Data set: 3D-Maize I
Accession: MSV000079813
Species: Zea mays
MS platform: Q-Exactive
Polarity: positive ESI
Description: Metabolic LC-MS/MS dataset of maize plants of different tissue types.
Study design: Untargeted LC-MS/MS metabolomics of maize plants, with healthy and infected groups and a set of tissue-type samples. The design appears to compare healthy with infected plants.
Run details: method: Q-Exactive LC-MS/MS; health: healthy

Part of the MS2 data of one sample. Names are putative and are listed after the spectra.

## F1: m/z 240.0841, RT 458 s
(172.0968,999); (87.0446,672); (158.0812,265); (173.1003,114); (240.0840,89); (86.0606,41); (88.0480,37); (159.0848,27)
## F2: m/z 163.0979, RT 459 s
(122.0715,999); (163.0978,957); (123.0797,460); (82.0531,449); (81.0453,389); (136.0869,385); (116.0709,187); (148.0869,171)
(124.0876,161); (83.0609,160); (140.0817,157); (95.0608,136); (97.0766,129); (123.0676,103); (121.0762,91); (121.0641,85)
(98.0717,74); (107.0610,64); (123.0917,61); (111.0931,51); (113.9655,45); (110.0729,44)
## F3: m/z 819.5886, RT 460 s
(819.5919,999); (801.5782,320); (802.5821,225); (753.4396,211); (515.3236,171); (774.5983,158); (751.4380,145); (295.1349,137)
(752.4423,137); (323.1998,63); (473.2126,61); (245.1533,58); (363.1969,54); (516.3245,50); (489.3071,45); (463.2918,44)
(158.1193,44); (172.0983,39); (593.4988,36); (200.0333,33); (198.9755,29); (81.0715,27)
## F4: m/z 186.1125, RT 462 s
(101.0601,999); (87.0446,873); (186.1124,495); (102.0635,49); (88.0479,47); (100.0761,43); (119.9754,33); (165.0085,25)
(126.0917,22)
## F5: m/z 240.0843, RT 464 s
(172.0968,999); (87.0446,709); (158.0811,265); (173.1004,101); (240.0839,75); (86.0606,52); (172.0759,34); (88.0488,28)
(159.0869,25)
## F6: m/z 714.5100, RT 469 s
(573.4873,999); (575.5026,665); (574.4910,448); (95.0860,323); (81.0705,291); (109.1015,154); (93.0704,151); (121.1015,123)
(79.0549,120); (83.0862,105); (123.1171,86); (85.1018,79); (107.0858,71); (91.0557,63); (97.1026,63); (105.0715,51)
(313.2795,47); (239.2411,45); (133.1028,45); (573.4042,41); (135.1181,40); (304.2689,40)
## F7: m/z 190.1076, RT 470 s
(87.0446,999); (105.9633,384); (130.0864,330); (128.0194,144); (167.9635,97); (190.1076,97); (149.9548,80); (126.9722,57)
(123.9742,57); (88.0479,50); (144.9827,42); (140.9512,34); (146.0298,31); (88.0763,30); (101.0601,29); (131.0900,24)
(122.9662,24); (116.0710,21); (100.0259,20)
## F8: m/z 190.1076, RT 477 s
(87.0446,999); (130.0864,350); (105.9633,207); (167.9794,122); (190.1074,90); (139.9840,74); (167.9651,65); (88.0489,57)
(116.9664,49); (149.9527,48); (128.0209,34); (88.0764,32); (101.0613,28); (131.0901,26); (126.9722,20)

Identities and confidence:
F1 (240.0841): Ion C9H15NNaO5+, likely [M+Na]+ of C9H15NO5; structure open. Likely class: Carboxylic acids and derivatives. This ion alone may not settle the call. (p = 0.92)
F2 (163.0979): The ion is C8H11N4+. (p = 1.00)
F3 (819.5886): Not annotated.
F4 (186.1125): The ion is C9H16NO3+.
F5 (240.0843): Ion C9H15NNaO5+, likely [M+Na]+ of C9H15NO5; structure open. Likely class: Carboxylic acids and derivatives. This ion alone may not settle the call.
F6 (714.5100): phosphatidylethanolamine; PE 34:3; C39H72NO8P; [M+H]+.
F7 (190.1076): The ion is C8H16NO4+. Likely class: Carboxylic acids and derivatives. (p = 0.99)
F8 (190.1076): The ion is C8H16NO4+. Likely class: Carboxylic acids and derivatives. (p = 0.99)
